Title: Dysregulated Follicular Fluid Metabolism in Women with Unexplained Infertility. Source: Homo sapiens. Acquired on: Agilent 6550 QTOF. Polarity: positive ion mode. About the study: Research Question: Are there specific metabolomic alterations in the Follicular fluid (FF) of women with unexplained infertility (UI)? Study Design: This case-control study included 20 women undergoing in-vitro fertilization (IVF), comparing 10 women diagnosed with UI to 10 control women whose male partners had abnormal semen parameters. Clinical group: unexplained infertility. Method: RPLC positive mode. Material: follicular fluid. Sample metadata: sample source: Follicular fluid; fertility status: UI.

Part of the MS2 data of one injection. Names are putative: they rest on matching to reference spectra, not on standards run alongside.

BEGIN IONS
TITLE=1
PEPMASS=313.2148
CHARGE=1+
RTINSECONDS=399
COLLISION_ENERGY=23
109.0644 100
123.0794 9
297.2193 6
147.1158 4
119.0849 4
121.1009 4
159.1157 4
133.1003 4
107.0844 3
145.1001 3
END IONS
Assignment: Likely formula C21H28O2 ([M+H]+, ion C21H29O2+). Confidence 0.93.
Structure candidates for C21H28O2 [M+H]+, most likely first: 0.22 16-Dehydroprogesterone, CC(=O)C1=CCC2C3CCC4=CC(=O)CCC4(C)C3CCC12C; 0.12 CC12CCC(=O)C=C1CCC1C2CCC2(C)C(=CC=O)CCC12; 0.07 ethisterone, C#CC1(O)CCC2C3CCC4=CC(=O)CCC4(C)C3CCC21C; 0.04 CC=C1C(=O)CC2C3CC=C4CC(=O)CCC4(C)C3CCC12C (in silico); 0.55 something else

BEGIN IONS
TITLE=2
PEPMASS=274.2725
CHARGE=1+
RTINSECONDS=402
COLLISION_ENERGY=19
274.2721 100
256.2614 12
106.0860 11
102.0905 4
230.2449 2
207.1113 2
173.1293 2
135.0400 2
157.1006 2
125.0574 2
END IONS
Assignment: The ion is C16H36NO2+. Confidence 0.98.
Structure candidates, most likely first: 0.25 Palmitic acid, CCCCCCCCCCCCCCCC(=O)O as [M+NH4]+; 0.16 Lauryldiethanolamine, CCCCCCCCCCCCN(CCO)CCO as [M+H]+; 0.59 something else

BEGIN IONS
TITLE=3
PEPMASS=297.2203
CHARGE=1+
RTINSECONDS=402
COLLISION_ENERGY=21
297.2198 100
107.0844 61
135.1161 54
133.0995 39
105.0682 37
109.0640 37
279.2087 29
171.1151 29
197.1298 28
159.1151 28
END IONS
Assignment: The ion is C21H29O+. Confidence 0.99.

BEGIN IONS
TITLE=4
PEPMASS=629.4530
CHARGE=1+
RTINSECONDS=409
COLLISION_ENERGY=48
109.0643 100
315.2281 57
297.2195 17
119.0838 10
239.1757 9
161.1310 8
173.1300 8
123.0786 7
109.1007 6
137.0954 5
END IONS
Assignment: The ion is C42H61O4+. Likely class: Steroids and steroid derivatives. Confidence 1.00.

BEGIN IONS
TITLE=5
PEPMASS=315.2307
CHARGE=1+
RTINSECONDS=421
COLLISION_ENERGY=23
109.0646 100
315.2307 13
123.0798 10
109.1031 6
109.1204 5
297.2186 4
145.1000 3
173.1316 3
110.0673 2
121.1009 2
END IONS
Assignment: The ion is C21H31O2+. May be an in-source fragment. Confidence 1.00.

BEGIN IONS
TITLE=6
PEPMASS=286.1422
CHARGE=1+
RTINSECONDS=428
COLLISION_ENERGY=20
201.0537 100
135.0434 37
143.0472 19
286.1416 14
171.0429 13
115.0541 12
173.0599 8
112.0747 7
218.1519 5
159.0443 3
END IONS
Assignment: Putatively Piperine (C17H19NO3, [M+H]+): O=C(C=CC=Cc1ccc2c(c1)OCO2)N1CCCCC1

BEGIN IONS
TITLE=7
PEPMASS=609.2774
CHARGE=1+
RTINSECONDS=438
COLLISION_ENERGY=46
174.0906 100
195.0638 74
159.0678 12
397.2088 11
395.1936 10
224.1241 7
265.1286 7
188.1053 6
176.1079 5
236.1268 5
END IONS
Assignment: [M+H]+ of C33H40N2O9. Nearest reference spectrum Reserpine, O(C)c1c(OC)cc(C(=O)OC2CC3CN4CCc5c([nH]c6cc(OC)ccc56)C4CC3C(C(=O)OC)C2OC)cc1OC; the fit is partial, so an isomer is as likely.

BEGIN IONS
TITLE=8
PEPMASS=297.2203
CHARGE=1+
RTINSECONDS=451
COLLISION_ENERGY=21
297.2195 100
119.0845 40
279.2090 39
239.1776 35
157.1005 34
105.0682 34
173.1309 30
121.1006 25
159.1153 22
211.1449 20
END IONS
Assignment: Best ion formula, uncertain: C21H29O+. Confidence 0.71.

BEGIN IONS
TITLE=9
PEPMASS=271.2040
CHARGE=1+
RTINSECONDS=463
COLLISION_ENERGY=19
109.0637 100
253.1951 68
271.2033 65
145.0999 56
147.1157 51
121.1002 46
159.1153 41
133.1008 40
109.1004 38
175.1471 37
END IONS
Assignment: The ion is C19H27O+. Confidence 1.00.
Structure candidates for C19H26O [M+H]+, most likely first: 0.08 Androstadienoned, CC12C=CCC1C1CCC3=CC(=O)CCC3(C)C1CC2; 0.05 CC12CCC(=O)C=C1CCC1C2CCC23CC2CCC13; 0.05 CC1CC=C2C1CCC1C2CCC2=CC(=O)CCC21C; 0.82 something else

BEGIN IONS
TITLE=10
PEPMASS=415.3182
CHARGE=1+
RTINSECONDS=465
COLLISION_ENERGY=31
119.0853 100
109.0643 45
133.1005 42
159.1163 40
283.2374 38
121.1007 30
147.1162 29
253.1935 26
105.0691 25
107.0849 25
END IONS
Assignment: Likely formula C27H42O3 ([M+H]+, ion C27H43O3+). Confidence 0.89.

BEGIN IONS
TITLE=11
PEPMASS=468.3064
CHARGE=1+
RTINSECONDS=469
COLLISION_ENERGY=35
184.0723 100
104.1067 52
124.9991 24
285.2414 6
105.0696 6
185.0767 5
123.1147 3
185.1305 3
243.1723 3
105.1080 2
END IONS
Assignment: LPC 14:0, C22H46NO7P, [M+H]+; lysophosphatidylcholine by its class-specific fragments. Branching and the place of the chain on the backbone are not determined.

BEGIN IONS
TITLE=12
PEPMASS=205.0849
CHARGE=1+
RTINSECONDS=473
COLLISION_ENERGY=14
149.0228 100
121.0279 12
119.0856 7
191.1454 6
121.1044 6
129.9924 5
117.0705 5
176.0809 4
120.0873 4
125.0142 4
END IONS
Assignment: The ion is C12H13O3+. Confidence 0.97.

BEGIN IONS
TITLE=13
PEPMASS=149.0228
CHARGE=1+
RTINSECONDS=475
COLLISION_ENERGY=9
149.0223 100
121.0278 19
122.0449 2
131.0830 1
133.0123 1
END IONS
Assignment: The ion is C8H5O3+. Confidence 0.98.

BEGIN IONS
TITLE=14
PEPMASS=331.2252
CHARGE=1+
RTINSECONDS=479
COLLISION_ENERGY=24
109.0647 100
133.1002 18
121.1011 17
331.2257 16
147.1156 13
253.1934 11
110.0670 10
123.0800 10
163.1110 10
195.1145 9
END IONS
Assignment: The ion is C21H31O3+. Likely class: Steroids and steroid derivatives. Confidence 1.00.

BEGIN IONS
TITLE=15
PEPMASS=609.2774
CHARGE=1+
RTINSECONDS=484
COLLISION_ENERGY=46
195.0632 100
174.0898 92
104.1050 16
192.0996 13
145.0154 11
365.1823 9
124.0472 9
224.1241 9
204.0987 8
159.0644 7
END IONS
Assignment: Tentative: Reserpine (C33H40N2O9, [M+H]+), COC(=O)C1C2CC3c4[nH]c5cc(OC)ccc5c4CCN3CC2CC(OC(=O)c2cc(OC)c(OC)c(OC)c2)C1OC, or a close isomer.

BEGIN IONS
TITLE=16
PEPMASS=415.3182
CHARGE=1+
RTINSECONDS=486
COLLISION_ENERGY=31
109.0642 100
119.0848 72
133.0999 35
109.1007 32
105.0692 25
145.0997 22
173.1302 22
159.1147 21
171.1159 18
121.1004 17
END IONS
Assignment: Likely formula C27H42O3 ([M+H]+, ion C27H43O3+). Confidence 0.91.

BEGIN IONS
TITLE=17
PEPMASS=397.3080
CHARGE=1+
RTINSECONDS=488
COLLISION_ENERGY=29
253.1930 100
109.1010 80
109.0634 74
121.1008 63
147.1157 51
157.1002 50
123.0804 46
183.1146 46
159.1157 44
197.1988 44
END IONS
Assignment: The ion is C27H41O2+. Confidence 1.00.
Structure candidates, most likely first: 0.41 diosgenin, CC1CCC2(OC1)OC1CC3C4CC=C5CC(O)CCC5(C)C4CCC3(C)C1C2C as [M+H-H2O]+; 0.06 C=C(C)CCC1=C(C)C2C(CC3C4CC=C5CC(O)CCC5(C)C4CCC32C)O1 as [M+H]+; 0.53 something else

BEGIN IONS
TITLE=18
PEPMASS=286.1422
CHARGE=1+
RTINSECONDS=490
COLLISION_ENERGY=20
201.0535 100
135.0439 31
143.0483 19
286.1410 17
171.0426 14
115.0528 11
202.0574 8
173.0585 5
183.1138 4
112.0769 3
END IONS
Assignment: The ion is C17H20NO3+. Confidence 1.00.

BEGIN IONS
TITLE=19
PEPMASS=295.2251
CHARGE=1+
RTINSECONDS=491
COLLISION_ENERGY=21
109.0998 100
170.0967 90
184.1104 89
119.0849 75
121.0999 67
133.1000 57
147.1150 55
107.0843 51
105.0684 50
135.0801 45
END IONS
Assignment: The ion is C18H31O3+. Confidence 0.94.

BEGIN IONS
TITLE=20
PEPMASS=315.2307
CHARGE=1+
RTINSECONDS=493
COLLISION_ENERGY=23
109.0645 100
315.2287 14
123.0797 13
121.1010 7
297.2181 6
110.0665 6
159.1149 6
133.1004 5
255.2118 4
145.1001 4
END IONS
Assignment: The ion is C21H31O2+. Likely class: Steroids and steroid derivatives. Confidence 1.00.

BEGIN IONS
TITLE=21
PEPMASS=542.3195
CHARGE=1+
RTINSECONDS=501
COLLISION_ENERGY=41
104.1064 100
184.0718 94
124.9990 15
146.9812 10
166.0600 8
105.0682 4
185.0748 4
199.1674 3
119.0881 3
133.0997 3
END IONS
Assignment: The ion is C26H50NNaO7P+. Confidence 0.91.

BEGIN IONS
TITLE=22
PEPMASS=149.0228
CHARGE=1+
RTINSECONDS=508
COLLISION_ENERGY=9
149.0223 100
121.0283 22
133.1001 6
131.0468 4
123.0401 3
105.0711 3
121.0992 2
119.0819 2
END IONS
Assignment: The ion is C8H5O3+. Confidence 0.91.

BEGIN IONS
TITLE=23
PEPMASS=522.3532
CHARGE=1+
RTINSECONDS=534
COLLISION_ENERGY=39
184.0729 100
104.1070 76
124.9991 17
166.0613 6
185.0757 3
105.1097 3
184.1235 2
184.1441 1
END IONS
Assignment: [M+H]+ of LPC 18:1, C26H52NO7P (rule-based lipid annotation). Double-bond position and branching are not determined.

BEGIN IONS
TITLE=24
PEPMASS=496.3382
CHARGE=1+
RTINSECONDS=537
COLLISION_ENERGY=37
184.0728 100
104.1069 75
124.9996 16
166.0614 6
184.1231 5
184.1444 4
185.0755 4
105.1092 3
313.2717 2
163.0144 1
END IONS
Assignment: Fragments are those of a lysophosphatidylcholine. Mass fits LPC 16:0, C24H50NO7P, as [M+H]+. The spectrum gives chain length, not branching or attachment site.

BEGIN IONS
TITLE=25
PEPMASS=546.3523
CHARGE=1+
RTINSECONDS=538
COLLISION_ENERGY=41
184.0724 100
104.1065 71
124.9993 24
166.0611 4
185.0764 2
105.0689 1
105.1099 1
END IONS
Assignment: lysophosphatidylcholine; LPC 20:3; C28H52NO7P; [M+H]+. The chain is known only by its carbons and double bonds.

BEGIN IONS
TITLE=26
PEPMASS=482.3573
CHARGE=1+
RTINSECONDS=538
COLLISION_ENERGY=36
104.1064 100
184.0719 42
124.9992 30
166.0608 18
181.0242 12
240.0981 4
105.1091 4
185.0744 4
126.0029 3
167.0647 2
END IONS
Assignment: [M+H]+ of LPC O-16:0, C24H52NO6P; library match, given at the level the spectrum supports.

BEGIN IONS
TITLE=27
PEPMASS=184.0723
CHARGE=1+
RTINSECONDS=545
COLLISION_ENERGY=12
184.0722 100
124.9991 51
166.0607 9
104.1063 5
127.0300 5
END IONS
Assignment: The ion is C5H15NO4P+. May be an in-source fragment. Confidence 1.00.

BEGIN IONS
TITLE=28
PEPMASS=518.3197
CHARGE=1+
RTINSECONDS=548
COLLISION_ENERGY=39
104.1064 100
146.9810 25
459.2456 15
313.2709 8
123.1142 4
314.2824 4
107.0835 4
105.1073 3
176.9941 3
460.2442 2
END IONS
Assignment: LPC 16:0, C24H50NO7P, [M+Na]+ (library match).

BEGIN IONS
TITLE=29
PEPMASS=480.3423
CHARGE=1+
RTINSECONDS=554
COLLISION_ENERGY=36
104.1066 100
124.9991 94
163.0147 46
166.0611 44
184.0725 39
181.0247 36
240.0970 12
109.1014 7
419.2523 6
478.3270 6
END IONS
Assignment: C24H50NO6P, [M+H]+: LPC O-16:1 or an isomer (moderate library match). The chain is known only by its carbons and double bonds.

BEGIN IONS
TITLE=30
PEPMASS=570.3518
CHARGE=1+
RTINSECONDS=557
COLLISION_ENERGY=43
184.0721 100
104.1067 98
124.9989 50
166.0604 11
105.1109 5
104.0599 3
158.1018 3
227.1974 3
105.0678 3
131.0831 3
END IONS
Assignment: Lipid: LPC 22:5 (C30H52NO7P, [M+H]+).
